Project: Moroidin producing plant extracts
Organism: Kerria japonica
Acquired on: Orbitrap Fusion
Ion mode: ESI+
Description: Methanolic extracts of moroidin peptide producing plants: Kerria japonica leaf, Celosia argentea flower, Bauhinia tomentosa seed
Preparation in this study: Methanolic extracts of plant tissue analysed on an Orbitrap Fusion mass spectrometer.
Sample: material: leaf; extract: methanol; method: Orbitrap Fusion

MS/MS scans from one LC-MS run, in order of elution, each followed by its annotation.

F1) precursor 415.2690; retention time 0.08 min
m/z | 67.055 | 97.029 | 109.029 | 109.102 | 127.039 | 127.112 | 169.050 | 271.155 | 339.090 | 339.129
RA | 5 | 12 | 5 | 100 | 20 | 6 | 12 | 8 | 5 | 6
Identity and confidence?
Composition C22H39O7+; not identified further.
Assigned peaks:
  271.155: C14H23O5+
  169.050: C8H9O4+
  127.112: C8H15O+
  127.039: C6H7O3+
  109.102: C8H13+
  109.029: C6H5O2+
  97.029: C5H5O2+
  67.055: C5H7+

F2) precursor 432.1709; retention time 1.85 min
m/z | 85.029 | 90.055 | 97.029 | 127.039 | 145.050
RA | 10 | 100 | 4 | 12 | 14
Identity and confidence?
Formula only (level 4): ion C15H30NO13+; adduct uncertain.
Assigned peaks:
  145.050: C6H9O4+
  127.039: C6H7O3+
  97.029: C5H5O2+
  85.029: C4H5O2+

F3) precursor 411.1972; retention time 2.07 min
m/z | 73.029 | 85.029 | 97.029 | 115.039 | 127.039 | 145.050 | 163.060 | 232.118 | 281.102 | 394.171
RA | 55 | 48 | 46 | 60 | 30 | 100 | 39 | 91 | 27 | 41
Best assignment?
Likely formula C16H27NO10 ([M+NH4]+, ion C16H31N2O10+). Class: Organooxygen compounds.
Assigned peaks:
  394.171: C16H28NO10+ loss of NH3
  281.102: C14H17O6+
  232.118: C10H18NO5+
  163.060: C6H11O5+
  145.050: C6H9O4+
  127.039: C6H7O3+
  115.039: C5H7O3+
  97.029: C5H5O2+
  85.029: C4H5O2+
  73.029: C3H5O2+

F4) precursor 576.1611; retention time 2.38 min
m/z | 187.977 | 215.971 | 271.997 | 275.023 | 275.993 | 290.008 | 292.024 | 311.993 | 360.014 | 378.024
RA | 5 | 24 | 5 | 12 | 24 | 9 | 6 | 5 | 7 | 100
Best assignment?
No annotation.

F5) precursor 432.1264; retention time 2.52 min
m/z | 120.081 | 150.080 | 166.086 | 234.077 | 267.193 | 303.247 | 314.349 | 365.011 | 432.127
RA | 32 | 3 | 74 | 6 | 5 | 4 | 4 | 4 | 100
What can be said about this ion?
Likely formula C16H27NO10 ([M+K]+, ion C16H27KNO10+). Class: Organooxygen compounds. This ion alone may not settle the call.
Assigned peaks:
  432.127: C16H27KNO10+ precursor
  234.077: C12H12NO4+
  166.086: C9H12NO2+
  120.081: C8H10N+

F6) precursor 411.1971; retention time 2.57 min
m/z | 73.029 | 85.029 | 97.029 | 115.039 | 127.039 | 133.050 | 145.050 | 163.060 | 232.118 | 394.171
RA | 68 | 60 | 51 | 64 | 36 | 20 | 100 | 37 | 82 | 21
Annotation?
Likely formula C16H27NO10 ([M+NH4]+, ion C16H31N2O10+). Class: Organooxygen compounds.
Assigned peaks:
  394.171: C16H28NO10+ loss of NH3
  232.118: C10H18NO5+
  163.060: C6H11O5+
  145.050: C6H9O4+
  133.050: C5H9O4+
  127.039: C6H7O3+
  115.039: C5H7O3+
  97.029: C5H5O2+
  85.029: C4H5O2+
  73.029: C3H5O2+

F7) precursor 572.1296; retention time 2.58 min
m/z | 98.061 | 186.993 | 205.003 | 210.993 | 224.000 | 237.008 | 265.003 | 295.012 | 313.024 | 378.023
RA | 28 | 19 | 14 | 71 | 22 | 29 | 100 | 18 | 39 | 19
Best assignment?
Not annotated.

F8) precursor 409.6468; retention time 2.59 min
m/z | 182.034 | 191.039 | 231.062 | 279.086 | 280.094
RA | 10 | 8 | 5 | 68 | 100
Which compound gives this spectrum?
Unassigned.

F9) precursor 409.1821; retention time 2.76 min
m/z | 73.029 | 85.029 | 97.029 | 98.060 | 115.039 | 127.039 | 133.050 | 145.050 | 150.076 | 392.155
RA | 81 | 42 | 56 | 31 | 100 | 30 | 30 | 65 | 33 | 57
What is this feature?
Likely formula C16H25NO10 ([M+NH4]+, ion C16H29N2O10+).
Possible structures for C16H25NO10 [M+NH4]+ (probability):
  Proacaciberin, C=C(C)C(C#N)OC1OC(COC2OCC(O)C(O)C2O)C(O)C(O)C1O (0.26)
  not listed (0.74)
Assigned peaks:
  392.155: C16H26NO10+ loss of NH3
  150.076: C5H12NO4+
  145.050: C6H9O4+
  133.050: C5H9O4+
  127.039: C6H7O3+
  115.039: C5H7O3+
  98.060: C5H8NO+
  97.029: C5H5O2+
  85.029: C4H5O2+
  73.029: C3H5O2+

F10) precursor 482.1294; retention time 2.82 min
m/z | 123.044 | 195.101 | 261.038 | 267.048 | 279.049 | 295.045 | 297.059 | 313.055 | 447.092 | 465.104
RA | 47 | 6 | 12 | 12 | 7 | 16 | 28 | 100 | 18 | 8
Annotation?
Likely formula C21H20O12 ([M+NH4]+, ion C21H24NO12+). Class: Flavonoids.
Assigned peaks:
  465.104: C21H21O12+ loss of NH3
  447.092: C21H19O11+ loss of H2O + NH3
  313.055: C13H13O9+
  295.045: C13H11O8+
  279.049: C13H11O7+
  195.101: C11H15O3+
  123.044: C7H7O2+

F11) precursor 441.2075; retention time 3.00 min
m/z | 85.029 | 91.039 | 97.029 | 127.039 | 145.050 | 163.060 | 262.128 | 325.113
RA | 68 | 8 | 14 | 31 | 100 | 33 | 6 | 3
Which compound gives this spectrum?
Likely formula C17H29NO11 ([M+NH4]+, ion C17H33N2O11+). Class: Organooxygen compounds.
Possible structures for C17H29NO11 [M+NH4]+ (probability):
  Neolinustatin, CCC(C)(C#N)OC1OC(COC2OC(CO)C(O)C(O)C2O)C(O)C(O)C1O (0.15)
  not listed (0.85)
Assigned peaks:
  262.128: C11H20NO6+
  163.060: C6H11O5+
  145.050: C6H9O4+
  127.039: C6H7O3+
  97.029: C5H5O2+
  91.039: C3H7O3+
  85.029: C4H5O2+

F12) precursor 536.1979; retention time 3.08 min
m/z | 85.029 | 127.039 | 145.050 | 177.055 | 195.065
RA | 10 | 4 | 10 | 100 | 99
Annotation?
Likely formula C22H30O14 ([M+NH4]+, ion C22H34NO14+). Class: Organooxygen compounds.
Possible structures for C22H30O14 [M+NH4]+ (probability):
  COc1cc(C=CC(=O)O)ccc1OC1OC(COC2OC(CO)C(O)C(O)C2O)C(O)C(O)C1O (in silico) (0.07)
  COc1cc(C=CC(=O)O)ccc1OC1OC(CO)C(OC2OC(CO)C(O)C(O)C2O)C(O)C1O (0.04)
  COc1cc(C=CC(=O)O)ccc1OC1OC(CO)C(O)C(O)C1OC1OC(CO)C(O)C(O)C1O (in silico) (0.03)
  not listed (0.86)
Assigned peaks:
  195.065: C10H11O4+
  177.055: C10H9O3+
  145.050: C6H9O4+
  85.029: C4H5O2+

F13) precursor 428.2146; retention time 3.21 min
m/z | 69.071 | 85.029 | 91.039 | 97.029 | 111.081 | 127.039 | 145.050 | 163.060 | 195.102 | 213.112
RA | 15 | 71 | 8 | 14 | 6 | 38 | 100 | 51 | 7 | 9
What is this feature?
Likely formula C17H30O11 ([M+NH4]+, ion C17H34NO11+). Class: Fatty Acyls.
Possible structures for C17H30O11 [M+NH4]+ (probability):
  CC(C)=CCOC1OC(COC2OC(CO)C(O)C(O)C2O)C(O)C(O)C1O (0.35)
  Lentztrehalose B, CC(C)=CCOC1C(CO)OC(OC2OC(CO)C(O)C(O)C2O)C(O)C1O (0.03)
  not listed (0.62)
Assigned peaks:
  213.112: C11H17O4+
  195.102: C11H15O3+
  163.060: C6H11O5+
  145.050: C6H9O4+
  127.039: C6H7O3+
  111.081: C7H11O+
  97.029: C5H5O2+
  91.039: C3H7O3+
  85.029: C4H5O2+
  69.071: C5H9+

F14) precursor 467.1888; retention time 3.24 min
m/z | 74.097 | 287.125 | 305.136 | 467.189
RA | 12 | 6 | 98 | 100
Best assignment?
Likely formula C21H32O10 ([M+Na]+, ion C21H32NaO10+).
Assigned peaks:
  467.189: C21H32NaO10+ precursor
  305.136: C15H22NaO5+
  287.125: C15H20NaO4+

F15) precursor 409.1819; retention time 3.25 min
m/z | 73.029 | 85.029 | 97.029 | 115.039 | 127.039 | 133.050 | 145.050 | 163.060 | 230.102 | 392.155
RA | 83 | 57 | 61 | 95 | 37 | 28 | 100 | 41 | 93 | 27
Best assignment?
Likely formula C16H25NO10 ([M+NH4]+, ion C16H29N2O10+).
Possible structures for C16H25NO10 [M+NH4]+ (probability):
  Proacaciberin, C=C(C)C(C#N)OC1OC(COC2OCC(O)C(O)C2O)C(O)C(O)C1O (0.19)
  not listed (0.81)
Assigned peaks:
  392.155: C16H26NO10+ loss of NH3
  230.102: C10H16NO5+
  163.060: C6H11O5+
  145.050: C6H9O4+
  133.050: C5H9O4+
  127.039: C6H7O3+
  115.039: C5H7O3+
  97.029: C5H5O2+
  85.029: C4H5O2+
  73.029: C3H5O2+

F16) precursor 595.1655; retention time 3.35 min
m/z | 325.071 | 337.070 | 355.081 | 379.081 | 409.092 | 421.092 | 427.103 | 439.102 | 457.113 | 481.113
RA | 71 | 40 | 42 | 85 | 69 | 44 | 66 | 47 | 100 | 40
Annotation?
[M+H]+, C27H30O15, O=c1cc(-c2ccc(O)cc2)oc2c(C3OC(CO)C(O)C(O)C3O)c(O)c(C3OC(CO)C(O)C(O)C3O)c(O)c12, Vicenin 2 [level 2] Stereochemistry is not determined. Class: Flavonoids.
Assigned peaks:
  481.113: C25H21O10+
  457.113: C23H21O10+
  427.103: C22H19O9+
  355.081: C19H15O7+
  337.070: C19H13O6+
  325.071: C18H13O6+

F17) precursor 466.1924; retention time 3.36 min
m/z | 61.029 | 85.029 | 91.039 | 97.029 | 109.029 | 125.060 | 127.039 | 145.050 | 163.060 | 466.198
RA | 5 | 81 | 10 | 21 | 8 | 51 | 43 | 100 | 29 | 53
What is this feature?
Formula C19H28O12, ion [M+NH4]+. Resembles Orcinol gentiobioside (Cc1cc(O)cc(OC2OC(COC3OC(CO)C(O)C(O)C3O)C(O)C(O)C2O)c1) but not peak for peak; possibly an isomer. Compound class: Organic oxygen compounds > Organooxygen compounds.
Assigned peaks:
  163.060: C6H11O5+
  145.050: C6H9O4+
  127.039: C6H7O3+
  125.060: C7H9O2+
  109.029: C6H5O2+
  97.029: C5H5O2+
  85.029: C4H5O2+
  61.029: C2H5O2+

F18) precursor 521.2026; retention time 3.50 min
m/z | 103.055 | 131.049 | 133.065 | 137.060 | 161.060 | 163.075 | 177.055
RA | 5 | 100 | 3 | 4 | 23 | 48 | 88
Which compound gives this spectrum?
Composition C26H33O11+; not identified further.
Assigned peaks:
  177.055: C10H9O3+
  163.075: C10H11O2+
  161.060: C10H9O2+
  137.060: C8H9O2+
  131.049: C9H7O+
  103.055: C8H7+

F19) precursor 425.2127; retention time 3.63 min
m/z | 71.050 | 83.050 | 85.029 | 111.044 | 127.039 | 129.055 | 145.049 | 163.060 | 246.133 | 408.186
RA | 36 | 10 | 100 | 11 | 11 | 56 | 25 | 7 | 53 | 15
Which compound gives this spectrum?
Likely formula C17H29NO10 ([M+NH4]+, ion C17H33N2O10+). Class: Organooxygen compounds.
Assigned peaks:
  408.186: C17H30NO10+ loss of NH3
  246.133: C11H20NO5+
  163.060: C6H11O5+
  145.049: C6H9O4+
  129.055: C6H9O3+
  127.039: C6H7O3+
  111.044: C6H7O2+
  85.029: C4H5O2+
  83.050: C5H7O+
  71.050: C4H7O+

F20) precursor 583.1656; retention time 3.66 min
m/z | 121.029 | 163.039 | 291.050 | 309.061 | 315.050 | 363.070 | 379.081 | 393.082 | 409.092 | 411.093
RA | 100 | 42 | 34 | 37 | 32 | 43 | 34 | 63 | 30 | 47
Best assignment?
Likely formula C26H30O15 ([M+H]+, ion C26H31O15+).
Possible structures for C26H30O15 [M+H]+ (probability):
  O=C(CC(=O)c1c(O)c(C2OCC(O)C(O)C2O)c(O)c(C2OC(CO)C(O)C(O)C2O)c1O)c1ccc(O)cc1 (0.13)
  not listed (0.87)
Assigned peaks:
  411.093: C18H19O11+
  393.082: C18H17O10+
  363.070: C17H15O9+
  315.050: C16H11O7+
  309.061: C14H13O8+
  291.050: C14H11O7+
  163.039: C9H7O3+
  121.029: C7H5O2+

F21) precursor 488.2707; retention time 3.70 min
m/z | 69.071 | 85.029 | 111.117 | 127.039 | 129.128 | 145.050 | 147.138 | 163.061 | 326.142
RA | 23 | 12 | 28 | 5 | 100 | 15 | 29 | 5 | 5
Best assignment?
Likely formula C20H38O12 ([M+NH4]+, ion C20H42NO12+). Class: Fatty Acyls.
Possible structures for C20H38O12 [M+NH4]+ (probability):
  CC(C)CCC(O)CCOC1OC(CO)C(O)C(O)C1OC1OC(CO)C(O)C(O)C1O (0.25)
  not listed (0.75)
Assigned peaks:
  163.061: C6H11O5+
  147.138: C8H19O2+
  145.050: C6H9O4+
  129.128: C8H17O+
  127.039: C6H7O3+
  111.117: C8H15+
  85.029: C4H5O2+
  69.071: C5H9+

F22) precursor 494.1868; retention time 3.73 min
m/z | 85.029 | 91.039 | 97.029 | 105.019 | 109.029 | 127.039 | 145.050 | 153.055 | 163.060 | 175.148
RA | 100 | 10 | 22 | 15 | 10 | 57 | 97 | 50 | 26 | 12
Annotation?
Likely formula C20H28O13 ([M+NH4]+, ion C20H32NO13+).
Possible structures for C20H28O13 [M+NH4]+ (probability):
  COC(=O)c1ccc(OC2OC(CO)C(O)C(O)C2OC2OC(CO)C(O)C(O)C2O)cc1 (0.09)
  COC(=O)c1ccc(OC2OC(CO)C(OC3OC(CO)C(O)C(O)C3O)C(O)C2O)cc1 (0.07)
  COC(=O)c1ccccc1OC1OC(COC2OC(CO)C(O)C(O)C2O)C(O)C(O)C1O (in silico) (0.07)
  COC(=O)c1ccccc1OC1OC(CO)C(O)C(O)C1OC1OC(CO)C(O)C(O)C1O (0.04)
  COC(=O)c1ccccc1OC1OC(CO)C(OC2OC(CO)C(O)C(O)C2O)C(O)C1O (0.03)
  not listed (0.70)
Assigned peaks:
  175.148: C13H19+
  163.060: C6H11O5+
  153.055: C8H9O3+
  145.050: C6H9O4+
  127.039: C6H7O3+
  109.029: C6H5O2+
  105.019: C3H5O4+
  97.029: C5H5O2+
  91.039: C3H7O3+
  85.029: C4H5O2+

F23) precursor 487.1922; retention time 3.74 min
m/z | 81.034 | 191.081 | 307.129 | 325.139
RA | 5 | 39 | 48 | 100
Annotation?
Composition C21H31N2O11+; not identified further.
Assigned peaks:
  325.139: C15H21N2O6+
  307.129: C15H19N2O5+
  191.081: C10H11N2O2+
  81.034: C5H5O+

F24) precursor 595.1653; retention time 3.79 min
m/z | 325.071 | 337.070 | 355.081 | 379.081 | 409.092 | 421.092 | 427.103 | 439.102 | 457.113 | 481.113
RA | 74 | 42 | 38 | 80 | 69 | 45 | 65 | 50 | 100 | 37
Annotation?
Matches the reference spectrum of Vicenin 2. Formula C27H30O15, ion [M+H]+, structure O=c1cc(-c2ccc(O)cc2)oc2c(C3OC(CO)C(O)C(O)C3O)c(O)c(C3OC(CO)C(O)C(O)C3O)c(O)c12. Compound class: Flavonoids.
Assigned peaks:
  481.113: C25H21O10+
  457.113: C23H21O10+
  427.103: C22H19O9+
  355.081: C19H15O7+
  337.070: C19H13O6+
  325.071: C18H13O6+

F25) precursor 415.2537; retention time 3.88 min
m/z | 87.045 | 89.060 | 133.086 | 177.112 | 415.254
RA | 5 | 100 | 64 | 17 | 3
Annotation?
Tentative: Nonaethylene glycol (C18H38O10, [M+H]+), OCCOCCOCCOCCOCCOCCOCCOCCOCCO, or a close isomer. Compound class: Organic oxygen compounds / Organooxygen compounds.
Assigned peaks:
  415.254: C18H39O10+ precursor
  177.112: C8H17O4+
  133.086: C6H13O3+
  89.060: C4H9O2+
  87.045: C4H7O2+

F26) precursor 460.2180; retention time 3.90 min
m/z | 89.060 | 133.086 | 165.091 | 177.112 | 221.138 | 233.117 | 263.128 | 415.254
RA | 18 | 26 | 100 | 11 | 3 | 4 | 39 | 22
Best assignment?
Tentative composition C21H34NO10+.
Assigned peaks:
  263.128: C15H19O4+
  177.112: C8H17O4+
  165.091: C10H13O2+
  133.086: C6H13O3+
  89.060: C4H9O2+

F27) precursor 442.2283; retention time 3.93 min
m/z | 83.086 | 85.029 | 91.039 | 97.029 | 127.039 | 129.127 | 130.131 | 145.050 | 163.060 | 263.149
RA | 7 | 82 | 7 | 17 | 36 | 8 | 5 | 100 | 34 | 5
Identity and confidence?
Likely formula C18H32O11 ([M+NH4]+, ion C18H36NO11+). Class: Fatty Acyls.
Assigned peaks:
  263.149: C12H23O6+
  163.060: C6H11O5+
  145.050: C6H9O4+
  129.127: C8H17O+
  127.039: C6H7O3+
  97.029: C5H5O2+
  91.039: C3H7O3+
  85.029: C4H5O2+
  83.086: C6H11+

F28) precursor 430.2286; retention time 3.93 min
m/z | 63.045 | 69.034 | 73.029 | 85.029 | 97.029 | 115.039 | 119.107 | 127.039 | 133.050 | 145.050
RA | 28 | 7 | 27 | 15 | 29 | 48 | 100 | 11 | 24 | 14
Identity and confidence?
Likely formula C17H32O11 ([M+NH4]+, ion C17H36NO11+). Class: Fatty Acyls.
Assigned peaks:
  145.050: C6H9O4+
  133.050: C5H9O4+
  127.039: C6H7O3+
  119.107: C6H15O2+
  115.039: C5H7O3+
  97.029: C5H5O2+
  85.029: C4H5O2+
  73.029: C3H5O2+
  69.034: C4H5O+
  63.045: C2H7O2+

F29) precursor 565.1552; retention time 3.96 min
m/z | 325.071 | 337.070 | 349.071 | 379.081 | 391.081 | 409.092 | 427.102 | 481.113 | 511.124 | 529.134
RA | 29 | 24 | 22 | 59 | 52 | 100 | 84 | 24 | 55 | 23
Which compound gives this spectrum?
[M+H]+ of Isoschaftoside (C26H28O14); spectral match. O=c1cc(-c2ccc(O)cc2)oc2c(C3OC(CO)C(O)C(O)C3O)c(O)c(C3OCC(O)C(O)C3O)c(O)c12 Could also be Schaftoside (O=c1cc(-c2ccc(O)cc2)oc2c(C3OCC(O)C(O)C3O)c(O)c(C3OC(CO)C(O)C(O)C3O)c(O)c12). Class: Phenylpropanoids and polyketides > Flavonoids.
Assigned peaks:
  529.134: C26H25O12+ loss of 2 H2O
  511.124: C26H23O11+ loss of 3 H2O
  481.113: C25H21O10+ loss of CH8O4
  427.102: C22H19O9+
  337.070: C19H13O6+
  325.071: C18H13O6+

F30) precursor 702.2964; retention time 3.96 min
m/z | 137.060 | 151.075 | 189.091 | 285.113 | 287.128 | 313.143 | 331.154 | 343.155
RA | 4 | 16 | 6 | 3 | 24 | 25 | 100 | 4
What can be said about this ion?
Likely formula C32H44O16 ([M+NH4]+, ion C32H48NO16+). Class: 2-arylbenzofuran flavonoids.
Assigned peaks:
  343.155: C20H23O5+
  331.154: C19H23O5+
  313.143: C19H21O4+
  287.128: C17H19O4+
  189.091: C12H13O2+
  151.075: C9H11O2+

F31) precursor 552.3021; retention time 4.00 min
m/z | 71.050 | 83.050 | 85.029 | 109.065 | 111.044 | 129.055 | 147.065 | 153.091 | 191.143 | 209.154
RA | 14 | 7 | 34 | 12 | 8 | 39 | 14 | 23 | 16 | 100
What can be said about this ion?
Likely formula C25H42O12 ([M+NH4]+, ion C25H46NO12+).
Assigned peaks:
  209.154: C13H21O2+
  191.143: C13H19O+
  153.091: C9H13O2+
  147.065: C6H11O4+
  129.055: C6H9O3+
  111.044: C6H7O2+
  109.065: C7H9O+
  85.029: C4H5O2+
  83.050: C5H7O+
  71.050: C4H7O+

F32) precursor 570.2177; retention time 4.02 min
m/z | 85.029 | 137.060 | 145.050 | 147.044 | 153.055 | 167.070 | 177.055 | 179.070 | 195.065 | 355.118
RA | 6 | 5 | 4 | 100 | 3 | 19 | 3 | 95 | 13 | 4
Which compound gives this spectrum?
Putatively Prinsepiol-4-O-Beta-D-Glucopyranoside (C26H32O13, [M+NH4]+): COc1cc(C2OCC3(O)C(c4ccc(OC5OC(CO)C(O)C(O)C5O)c(OC)c4)OCC23O)ccc1O Isomers are not excluded. Compound class: Lignans, neolignans and related compounds > Lignan glycosides.
Assigned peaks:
  195.065: C10H11O4+
  179.070: C10H11O3+
  177.055: C10H9O3+
  167.070: C9H11O3+
  153.055: C8H9O3+
  147.044: C9H7O2+
  145.050: C6H9O4+
  137.060: C8H9O2+
  85.029: C4H5O2+

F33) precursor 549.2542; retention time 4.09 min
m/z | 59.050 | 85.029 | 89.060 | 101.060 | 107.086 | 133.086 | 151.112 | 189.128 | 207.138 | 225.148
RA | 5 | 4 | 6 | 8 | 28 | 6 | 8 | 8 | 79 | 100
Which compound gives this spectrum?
Composition C25H41O13+; not identified further.
Assigned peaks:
  225.148: C13H21O3+
  207.138: C13H19O2+
  189.128: C13H17O+
  151.112: C10H15O+
  133.086: C6H13O3+
  107.086: C8H11+
  101.060: C5H9O2+
  89.060: C4H9O2+
  85.029: C4H5O2+
  59.050: C3H7O+

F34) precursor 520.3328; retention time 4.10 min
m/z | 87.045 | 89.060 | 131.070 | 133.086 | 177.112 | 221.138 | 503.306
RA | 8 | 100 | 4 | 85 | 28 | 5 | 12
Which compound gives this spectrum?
undecaethylene glycol, C22H46O12, [M+NH4]+, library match (level 2). SMILES OCCOCCOCCOCCOCCOCCOCCOCCOCCOCCOCCO. Class: Organic oxygen compounds / Organooxygen compounds.
Assigned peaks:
  503.306: C22H47O12+ loss of NH3
  221.138: C10H21O5+
  177.112: C8H17O4+
  133.086: C6H13O3+
  131.070: C6H11O3+
  89.060: C4H9O2+
  87.045: C4H7O2+

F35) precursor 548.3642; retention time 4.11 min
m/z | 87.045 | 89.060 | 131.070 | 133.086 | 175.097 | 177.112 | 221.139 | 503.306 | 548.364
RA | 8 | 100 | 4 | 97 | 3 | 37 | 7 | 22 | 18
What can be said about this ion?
Likely formula C24H50O12 ([M+NH4]+, ion C24H54NO12+). Class: Organooxygen compounds.
Possible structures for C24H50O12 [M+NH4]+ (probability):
  CCOCCOCCOCCOCCOCCOCCOCCOCCOCCOCCOCCO (in silico) (0.13)
  not listed (0.87)
Assigned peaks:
  548.364: C24H54NO12+ precursor
  503.306: C22H47O12+ loss of C2H7N
  221.139: C10H21O5+
  177.112: C8H17O4+
  133.086: C6H13O3+
  89.060: C4H9O2+
  87.045: C4H7O2+

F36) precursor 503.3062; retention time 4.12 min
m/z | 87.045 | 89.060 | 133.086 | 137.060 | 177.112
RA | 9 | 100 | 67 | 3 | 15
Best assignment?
Neutral formula C22H46O12 ([M+H]+); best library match undecaethylene glycol, SMILES OCCOCCOCCOCCOCCOCCOCCOCCOCCOCCOCCO. Isomers are not excluded. Compound class: Organooxygen compounds. Possibly an in-source product of F35.
Assigned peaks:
  177.112: C8H17O4+
  133.086: C6H13O3+
  89.060: C4H9O2+
  87.045: C4H7O2+

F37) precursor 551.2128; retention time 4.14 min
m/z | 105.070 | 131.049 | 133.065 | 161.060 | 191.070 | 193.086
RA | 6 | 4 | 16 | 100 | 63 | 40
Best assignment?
Level 3: related to the [M+H-H2O]+ ion of a known compound, COc1ccc(C(OC2OC(CO)C(O)C(O)C2O)C(CO)Oc2ccc(C=CCO)cc2OC)cc1O, with +CH2O (+30.0106 Da). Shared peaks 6, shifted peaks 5. That gives C27H35O12+. The scaffold is a hypothesis.
Assigned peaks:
  193.086: C11H13O3+
  191.070: C11H11O3+
  161.060: C10H9O2+
  133.065: C9H9O+
  131.049: C9H7O+
  105.070: C8H9+

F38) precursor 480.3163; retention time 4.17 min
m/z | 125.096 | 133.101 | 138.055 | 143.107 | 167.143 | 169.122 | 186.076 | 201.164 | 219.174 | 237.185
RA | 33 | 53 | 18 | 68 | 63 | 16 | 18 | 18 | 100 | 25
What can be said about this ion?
Likely formula C23H42O9 ([M+NH4]+, ion C23H46NO9+).
Assigned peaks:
  237.185: C15H25O2+
  219.174: C15H23O+
  201.164: C15H21+
  186.076: C8H12NO4+
  169.122: C10H17O2+
  167.143: C11H19O+
  143.107: C8H15O2+
  133.101: C10H13+
  125.096: C8H13O+
